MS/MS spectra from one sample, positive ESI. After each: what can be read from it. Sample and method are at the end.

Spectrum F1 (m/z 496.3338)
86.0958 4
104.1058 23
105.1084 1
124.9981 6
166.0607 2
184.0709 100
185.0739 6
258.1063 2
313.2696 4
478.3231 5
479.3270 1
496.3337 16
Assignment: The ion is C24H51NO7P+. Class: Glycerophospholipids. RT 6.6 min.
Annotated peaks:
- 496.3337 = C24H51NO7P+ (precursor)
- 478.3231 = C24H49NO6P+
- 313.2696 = C19H37O3+
- 184.0709 = C5H15NO4P+
- 124.9981 = C2H6O4P+
- 104.1058 = C5H14NO+

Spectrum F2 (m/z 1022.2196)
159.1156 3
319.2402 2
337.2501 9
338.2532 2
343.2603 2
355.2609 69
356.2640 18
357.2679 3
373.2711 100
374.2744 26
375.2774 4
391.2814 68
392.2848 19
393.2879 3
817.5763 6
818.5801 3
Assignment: Not annotated. RT 5.1 min.

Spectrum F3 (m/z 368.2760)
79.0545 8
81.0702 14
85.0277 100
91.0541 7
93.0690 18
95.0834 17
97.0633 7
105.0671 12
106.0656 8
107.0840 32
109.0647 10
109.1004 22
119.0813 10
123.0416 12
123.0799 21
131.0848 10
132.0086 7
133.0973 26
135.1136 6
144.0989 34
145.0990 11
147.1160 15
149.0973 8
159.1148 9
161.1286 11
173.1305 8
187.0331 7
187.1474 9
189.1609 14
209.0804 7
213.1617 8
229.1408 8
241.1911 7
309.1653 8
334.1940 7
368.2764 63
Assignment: The ion is C21H38NO4+. Class: Fatty Acyls. RT 5.6 min.
Annotated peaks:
- 368.2764 = C21H38NO4+ (precursor)
- 229.1408 = C12H21O4+
- 189.1609 = C14H21+
- 187.1474 = C14H19+
- 173.1305 = C13H17+
- 159.1148 = C12H15+
- 149.0973 = C10H13O+
- 147.1160 = C11H15+
- 145.0990 = C11H13+
- 131.0848 = C10H11+
- 123.0799 = C8H11O+
- 109.1004 = C8H13+
- 109.0647 = C7H9O+
- 107.0840 = C8H11+
- 106.0656 = C7H8N+
- 97.0633 = C6H9O+
- 95.0834 = C7H11+
- 93.0690 = C7H9+
- 91.0541 = C7H7+
- 85.0277 = C4H5O2+
- 81.0702 = C6H9+
- 79.0545 = C6H7+

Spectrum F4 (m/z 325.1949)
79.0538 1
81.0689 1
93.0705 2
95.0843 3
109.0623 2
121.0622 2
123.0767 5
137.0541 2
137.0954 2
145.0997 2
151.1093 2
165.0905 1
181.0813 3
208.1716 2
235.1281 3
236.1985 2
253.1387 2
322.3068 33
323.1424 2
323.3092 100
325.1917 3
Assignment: No confident match or formula. RT 7.4 min.

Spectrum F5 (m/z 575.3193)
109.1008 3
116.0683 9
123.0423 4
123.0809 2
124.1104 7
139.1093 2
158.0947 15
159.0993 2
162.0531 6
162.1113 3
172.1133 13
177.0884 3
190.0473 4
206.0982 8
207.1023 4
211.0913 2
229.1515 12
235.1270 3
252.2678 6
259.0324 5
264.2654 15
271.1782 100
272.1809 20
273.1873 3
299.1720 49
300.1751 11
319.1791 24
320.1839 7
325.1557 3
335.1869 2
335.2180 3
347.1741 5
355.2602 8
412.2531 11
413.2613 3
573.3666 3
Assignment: Unknown. RT 5.9 min.

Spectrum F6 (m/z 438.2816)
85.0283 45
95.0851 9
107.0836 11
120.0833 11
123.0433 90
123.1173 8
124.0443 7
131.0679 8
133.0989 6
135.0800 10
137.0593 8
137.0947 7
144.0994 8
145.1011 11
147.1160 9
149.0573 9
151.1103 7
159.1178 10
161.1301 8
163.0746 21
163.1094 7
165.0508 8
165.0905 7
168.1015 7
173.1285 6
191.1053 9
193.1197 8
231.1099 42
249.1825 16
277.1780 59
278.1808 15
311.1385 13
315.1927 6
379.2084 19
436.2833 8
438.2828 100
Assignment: acylcarnitine; CAR 17:4;O2; C24H39NO6; [M+H]+. The places of the oxygens and of any double bond are not determined. RT 4.7 min.
Annotated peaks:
- 438.2828 = C24H40NO6+ (precursor)
- 379.2084 = C21H31O6+
- 277.1780 = C17H25O3+
- 249.1825 = C16H25O2+
- 193.1197 = C12H17O2+
- 191.1053 = C12H15O2+
- 168.1015 = C9H14NO2+
- 165.0905 = C10H13O2+
- 163.1094 = C11H15O+
- 163.0746 = C10H11O2+
- 161.1301 = C12H17+
- 159.1178 = C12H15+
- 151.1103 = C10H15O+
- 149.0573 = C9H9O2+
- 147.1160 = C11H15+
- 145.1011 = C11H13+
- 144.0994 = C7H14NO2+
- 137.0947 = C9H13O+
- 137.0593 = C8H9O2+
- 135.0800 = C9H11O+
- 133.0989 = C10H13+
- 131.0679 = C6H11O3+
- 123.1173 = C9H15+
- 123.0433 = C7H7O2+
- 107.0836 = C8H11+
- 95.0851 = C7H11+
- 85.0283 = C4H5O2+

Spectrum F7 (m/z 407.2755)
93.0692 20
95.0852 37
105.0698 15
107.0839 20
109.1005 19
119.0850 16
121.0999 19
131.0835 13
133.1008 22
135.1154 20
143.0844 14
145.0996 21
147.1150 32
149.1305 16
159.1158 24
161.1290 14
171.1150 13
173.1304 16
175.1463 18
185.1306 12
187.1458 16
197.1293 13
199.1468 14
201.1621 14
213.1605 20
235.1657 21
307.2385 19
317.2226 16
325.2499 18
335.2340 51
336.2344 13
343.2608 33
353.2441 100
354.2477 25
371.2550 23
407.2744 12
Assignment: Ion formula probably C24H39O5+. Class: Steroids and steroid derivatives. RT 5.4 min.
Annotated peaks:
- 407.2744 = C24H39O5+ (precursor)
- 371.2550 = C24H35O3+
- 353.2441 = C24H33O2+
- 343.2608 = C23H35O2+
- 335.2340 = C24H31O+
- 325.2499 = C23H33O+
- 317.2226 = C24H29+
- 307.2385 = C23H31+
- 235.1657 = C15H23O2+
- 213.1605 = C16H21+
- 201.1621 = C15H21+
- 199.1468 = C15H19+
- 197.1293 = C15H17+
- 187.1458 = C14H19+
- 185.1306 = C14H17+
- 175.1463 = C13H19+
- 173.1304 = C13H17+
- 171.1150 = C13H15+
- 159.1158 = C12H15+
- 149.1305 = C11H17+
- 147.1150 = C11H15+
- 145.0996 = C11H13+
- 143.0844 = C11H11+
- 135.1154 = C10H15+
- 133.1008 = C10H13+
- 131.0835 = C10H11+
- 121.0999 = C9H13+
- 119.0850 = C9H11+
- 109.1005 = C8H13+
- 107.0839 = C8H11+
- 105.0698 = C8H9+
- 95.0852 = C7H11+
- 93.0692 = C7H9+

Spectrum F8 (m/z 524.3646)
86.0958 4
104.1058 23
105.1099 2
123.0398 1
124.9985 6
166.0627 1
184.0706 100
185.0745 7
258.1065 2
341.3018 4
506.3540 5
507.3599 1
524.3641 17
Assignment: The ion is C26H55NO7P+. Class: Glycerophospholipids. RT 7.3 min.
Annotated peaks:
- 524.3641 = C26H55NO7P+ (precursor)
- 506.3540 = C26H53NO6P+
- 341.3018 = C21H41O3+
- 184.0706 = C5H15NO4P+
- 124.9985 = C2H6O4P+
- 104.1058 = C5H14NO+

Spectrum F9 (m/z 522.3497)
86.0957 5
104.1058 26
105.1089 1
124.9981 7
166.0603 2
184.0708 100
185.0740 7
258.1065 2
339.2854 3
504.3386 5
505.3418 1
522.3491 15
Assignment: The ion is C26H53NO7P+. Class: Glycerophospholipids. RT 6.8 min.
Annotated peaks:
- 522.3491 = C26H53NO7P+ (precursor)
- 504.3386 = C26H51NO6P+
- 184.0708 = C5H15NO4P+
- 124.9981 = C2H6O4P+
- 104.1058 = C5H14NO+
- 86.0957 = C5H12N+

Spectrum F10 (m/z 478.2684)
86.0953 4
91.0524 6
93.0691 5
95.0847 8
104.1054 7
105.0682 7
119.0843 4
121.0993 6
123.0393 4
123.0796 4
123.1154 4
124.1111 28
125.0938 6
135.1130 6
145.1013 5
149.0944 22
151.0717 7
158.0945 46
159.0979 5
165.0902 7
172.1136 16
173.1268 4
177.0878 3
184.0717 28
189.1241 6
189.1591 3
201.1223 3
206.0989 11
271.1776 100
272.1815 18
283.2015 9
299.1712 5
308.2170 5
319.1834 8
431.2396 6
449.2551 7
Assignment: Unknown. RT 6.0 min.

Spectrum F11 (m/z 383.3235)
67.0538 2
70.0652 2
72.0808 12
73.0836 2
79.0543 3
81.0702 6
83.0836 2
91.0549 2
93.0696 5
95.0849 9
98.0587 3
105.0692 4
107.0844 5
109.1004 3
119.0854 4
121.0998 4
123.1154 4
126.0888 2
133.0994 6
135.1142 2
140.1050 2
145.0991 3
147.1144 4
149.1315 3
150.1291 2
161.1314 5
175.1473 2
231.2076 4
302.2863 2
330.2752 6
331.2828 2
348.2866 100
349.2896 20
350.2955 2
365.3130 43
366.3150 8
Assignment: Likely formula C22H42N2O3 ([M+H]+, ion C22H43N2O3+). RT 5.0 min.
Annotated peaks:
- 365.3130 = C22H41N2O2+
- 348.2866 = C22H38NO2+
- 330.2752 = C22H36NO+
- 161.1314 = C12H17+
- 147.1144 = C11H15+
- 133.0994 = C10H13+
- 123.1154 = C9H15+
- 107.0844 = C8H11+
- 95.0849 = C7H11+
- 93.0696 = C7H9+
- 81.0702 = C6H9+
- 72.0808 = C4H10N+

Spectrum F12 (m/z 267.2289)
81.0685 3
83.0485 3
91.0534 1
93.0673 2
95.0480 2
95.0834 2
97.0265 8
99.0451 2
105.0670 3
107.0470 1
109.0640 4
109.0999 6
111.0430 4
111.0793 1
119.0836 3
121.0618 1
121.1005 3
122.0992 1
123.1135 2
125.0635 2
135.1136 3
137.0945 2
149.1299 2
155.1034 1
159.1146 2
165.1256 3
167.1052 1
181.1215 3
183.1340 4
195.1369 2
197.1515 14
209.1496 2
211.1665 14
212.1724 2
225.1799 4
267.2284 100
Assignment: Likely formula C17H30O2 ([M+H]+, ion C17H31O2+). RT 6.8 min.
Chance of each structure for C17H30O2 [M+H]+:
- 4-dodecyl-2-methyl-2H-furan-5-one, CCCCCCCCCCCCC1=CC(C)OC1=O, p=0.10
- 2-heptyl-4-hexyl-2H-furan-5-one, CCCCCCCC1C=C(CCCCCC)C(=O)O1, p=0.05
- 3-tridecyl-2H-furan-5-one, CCCCCCCCCCCCCC1=CC(=O)OC1, p=0.03
- not listed, p=0.82
Annotated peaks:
- 267.2284 = C17H31O2+ (precursor)
- 211.1665 = C13H23O2+
- 197.1515 = C12H21O2+
- 195.1369 = C12H19O2+
- 181.1215 = C11H17O2+
- 167.1052 = C10H15O2+
- 165.1256 = C11H17O+
- 137.0945 = C9H13O+
- 121.1005 = C9H13+
- 119.0836 = C9H11+
- 111.0793 = C7H11O+
- 111.0430 = C6H7O2+
- 109.0999 = C8H13+
- 109.0640 = C7H9O+
- 107.0470 = C7H7O+
- 99.0451 = C5H7O2+
- 97.0265 = C5H5O2+
- 95.0834 = C7H11+
- 95.0480 = C6H7O+
- 91.0534 = C7H7+
- 83.0485 = C5H7O+
- 81.0685 = C6H9+

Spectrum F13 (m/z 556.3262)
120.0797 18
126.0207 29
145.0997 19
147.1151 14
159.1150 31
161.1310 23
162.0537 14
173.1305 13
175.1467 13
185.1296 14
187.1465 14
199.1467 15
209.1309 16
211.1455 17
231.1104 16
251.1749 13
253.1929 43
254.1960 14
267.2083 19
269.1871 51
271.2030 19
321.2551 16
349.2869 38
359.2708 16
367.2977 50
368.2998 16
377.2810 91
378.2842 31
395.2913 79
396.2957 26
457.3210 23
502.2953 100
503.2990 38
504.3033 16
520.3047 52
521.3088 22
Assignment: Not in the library, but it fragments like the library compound (CC(C=CC(=O)NCCS(=O)(=O)O)C1CCC2C3C(O)C(O)C4CC(O)CCC4(C)C3CCC12C) offset by +42.0470 = +C3H6. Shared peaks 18, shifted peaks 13. Ion C29H50NO7S+, neutral C29H49NO7S. The link is tentative. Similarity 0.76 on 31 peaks. RT 4.8 min.
Annotated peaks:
- 520.3047 = C29H46NO5S+
- 502.2953 = C29H44NO4S+
- 395.2913 = C27H39O2+
- 377.2810 = C27H37O+
- 359.2708 = C27H35+
- 271.2030 = C19H27O+
- 269.1871 = C19H25O+
- 267.2083 = C20H27+
- 253.1929 = C19H25+
- 211.1455 = C16H19+
- 209.1309 = C16H17+
- 199.1467 = C15H19+
- 187.1465 = C14H19+
- 185.1296 = C14H17+
- 175.1467 = C13H19+
- 173.1305 = C13H17+
- 161.1310 = C12H17+
- 159.1150 = C12H15+
- 147.1151 = C11H15+
- 145.0997 = C11H13+
- 126.0207 = C2H8NO3S+

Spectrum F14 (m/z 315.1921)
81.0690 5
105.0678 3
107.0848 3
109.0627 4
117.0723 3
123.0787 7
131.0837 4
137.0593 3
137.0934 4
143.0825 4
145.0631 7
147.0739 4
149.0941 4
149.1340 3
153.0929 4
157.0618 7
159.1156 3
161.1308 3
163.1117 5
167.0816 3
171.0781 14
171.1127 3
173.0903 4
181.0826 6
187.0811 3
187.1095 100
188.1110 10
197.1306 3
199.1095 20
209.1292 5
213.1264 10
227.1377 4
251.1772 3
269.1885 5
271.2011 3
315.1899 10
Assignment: The ion is C18H28NaO3+. This ion alone may not settle the call. RT 6.3 min.
Annotated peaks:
- 315.1899 = C18H28NaO3+ (precursor)
- 269.1885 = C17H26NaO+
- 199.1095 = C12H16NaO+
- 181.0826 = C8H14NaO3+
- 163.1117 = C11H15O+
- 157.0618 = C9H10NaO+

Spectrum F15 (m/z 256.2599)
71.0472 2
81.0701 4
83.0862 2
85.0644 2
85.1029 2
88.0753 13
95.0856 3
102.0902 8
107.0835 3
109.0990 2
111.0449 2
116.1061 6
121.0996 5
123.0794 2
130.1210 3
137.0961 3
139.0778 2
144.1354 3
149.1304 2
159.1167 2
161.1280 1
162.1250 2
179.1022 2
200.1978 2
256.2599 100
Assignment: Likely formula C16H33NO ([M+H]+, ion C16H34NO+). Class: Fatty Acyls. RT 7.8 min.
Chance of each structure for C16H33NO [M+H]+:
- Palmitamide, CCCCCCCCCCCCCCCC(N)=O, p=0.35
- not listed, p=0.65
Annotated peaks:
- 256.2599 = C16H34NO+ (precursor)
- 200.1978 = C12H26NO+
- 130.1210 = C7H16NO+
- 121.0996 = C9H13+
- 116.1061 = C6H14NO+
- 109.0990 = C8H13+
- 107.0835 = C8H11+
- 102.0902 = C5H12NO+
- 95.0856 = C7H11+
- 88.0753 = C4H10NO+
- 85.0644 = C5H9O+
- 83.0862 = C6H11+
- 81.0701 = C6H9+
- 71.0472 = C4H7O+

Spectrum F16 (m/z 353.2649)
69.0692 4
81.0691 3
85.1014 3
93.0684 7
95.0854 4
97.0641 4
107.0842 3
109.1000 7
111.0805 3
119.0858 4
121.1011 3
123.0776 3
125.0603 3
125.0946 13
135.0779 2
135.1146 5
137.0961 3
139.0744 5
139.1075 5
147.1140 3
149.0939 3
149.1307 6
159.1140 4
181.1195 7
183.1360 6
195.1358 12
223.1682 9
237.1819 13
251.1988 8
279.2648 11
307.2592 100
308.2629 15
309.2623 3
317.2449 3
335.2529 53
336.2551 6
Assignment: Likely formula C21H36O4 ([M+H]+, ion C21H37O4+). RT 6.8 min.
Annotated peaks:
- 335.2529 = C21H35O3+
- 307.2592 = C20H35O2+
- 279.2648 = C19H35O+
- 251.1988 = C16H27O2+
- 237.1819 = C15H25O2+
- 223.1682 = C14H23O2+
- 195.1358 = C12H19O2+
- 183.1360 = C11H19O2+
- 181.1195 = C11H17O2+
- 149.1307 = C11H17+
- 139.0744 = C8H11O2+
- 135.1146 = C10H15+
- 125.0946 = C8H13O+
- 109.1000 = C8H13+
- 97.0641 = C6H9O+
- 95.0854 = C7H11+
- 93.0684 = C7H9+

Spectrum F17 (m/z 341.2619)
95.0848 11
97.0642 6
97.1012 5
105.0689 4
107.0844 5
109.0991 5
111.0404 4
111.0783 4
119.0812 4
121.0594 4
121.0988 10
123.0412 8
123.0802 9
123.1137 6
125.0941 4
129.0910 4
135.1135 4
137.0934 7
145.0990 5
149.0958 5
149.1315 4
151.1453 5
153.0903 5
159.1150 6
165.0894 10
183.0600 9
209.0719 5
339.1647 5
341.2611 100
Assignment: No confident match or formula. RT 7.4 min.

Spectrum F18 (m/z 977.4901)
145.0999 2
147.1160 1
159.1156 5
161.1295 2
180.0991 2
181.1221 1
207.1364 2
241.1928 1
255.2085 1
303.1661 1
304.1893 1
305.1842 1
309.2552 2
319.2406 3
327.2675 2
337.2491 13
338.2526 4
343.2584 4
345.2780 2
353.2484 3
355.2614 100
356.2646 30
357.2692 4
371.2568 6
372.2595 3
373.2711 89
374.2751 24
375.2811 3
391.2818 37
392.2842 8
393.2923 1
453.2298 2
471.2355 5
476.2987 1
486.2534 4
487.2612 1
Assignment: The ion is C48H81O16S2+. Class: Steroids and steroid derivatives. RT 4.6 min.
Chance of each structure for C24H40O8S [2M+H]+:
- Cholic acid 3-sulfate, CC(CCC(=O)O)C1CCC2C3C(O)CC4CC(OS(=O)(=O)O)CCC4(C)C3CC(O)C12C, p=0.13
- not listed, p=0.87
Annotated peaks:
- 337.2491 = C24H33O+
- 159.1156 = C12H15+

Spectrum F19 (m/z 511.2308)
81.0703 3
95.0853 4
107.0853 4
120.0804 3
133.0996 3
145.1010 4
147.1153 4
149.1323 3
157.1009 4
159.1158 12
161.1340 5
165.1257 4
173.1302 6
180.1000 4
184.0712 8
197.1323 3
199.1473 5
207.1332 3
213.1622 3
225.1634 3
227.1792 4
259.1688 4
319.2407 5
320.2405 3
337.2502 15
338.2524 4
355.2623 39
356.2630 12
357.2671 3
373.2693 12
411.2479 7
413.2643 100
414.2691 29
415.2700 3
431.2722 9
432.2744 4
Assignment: Likely formula C24H40O8S ([M+Na]+, ion C24H40NaO8S+). Class: Steroids and steroid derivatives. RT 4.6 min.
Annotated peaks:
- 431.2722 = C24H40NaO5+
- 413.2643 = C24H38NaO4+
- 373.2693 = C22H38NaO3+
- 199.1473 = C15H19+
- 161.1340 = C9H21S+
- 159.1158 = C12H15+
- 107.0853 = C8H11+

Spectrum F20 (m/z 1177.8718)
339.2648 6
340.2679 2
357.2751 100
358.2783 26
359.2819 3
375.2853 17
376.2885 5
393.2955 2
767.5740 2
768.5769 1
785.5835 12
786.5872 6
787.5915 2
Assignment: Not annotated. RT 6.1 min.

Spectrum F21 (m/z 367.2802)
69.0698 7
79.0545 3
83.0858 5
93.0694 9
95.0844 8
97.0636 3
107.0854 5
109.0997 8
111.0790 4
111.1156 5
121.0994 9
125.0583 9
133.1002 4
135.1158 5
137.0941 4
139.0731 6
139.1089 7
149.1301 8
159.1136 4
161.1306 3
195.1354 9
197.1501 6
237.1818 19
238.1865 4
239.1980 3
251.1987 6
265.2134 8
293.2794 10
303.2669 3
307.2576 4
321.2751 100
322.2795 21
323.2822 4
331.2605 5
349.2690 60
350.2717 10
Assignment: Likely formula C22H38O4 ([M+H]+, ion C22H39O4+). RT 7.0 min.
Annotated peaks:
- 349.2690 = C22H37O3+
- 331.2605 = C22H35O2+
- 321.2751 = C21H37O2+
- 293.2794 = C20H37O+
- 265.2134 = C17H29O2+
- 251.1987 = C16H27O2+
- 237.1818 = C15H25O2+
- 195.1354 = C12H19O2+
- 149.1301 = C11H17+
- 139.0731 = C8H11O2+
- 135.1158 = C10H15+
- 125.0583 = C7H9O2+
- 121.0994 = C9H13+
- 111.1156 = C8H15+
- 111.0790 = C7H11O+
- 109.0997 = C8H13+
- 107.0854 = C8H11+
- 95.0844 = C7H11+
- 93.0694 = C7H9+
- 83.0858 = C6H11+
- 69.0698 = C5H9+

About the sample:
Organism: Mus musculus
MS platform: maXis
Preparation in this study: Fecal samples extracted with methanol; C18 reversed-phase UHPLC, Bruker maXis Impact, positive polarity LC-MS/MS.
Material: feces
Method: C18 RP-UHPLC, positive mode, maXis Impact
Extract: methanol
Dataset: SEED Mouse Fecal
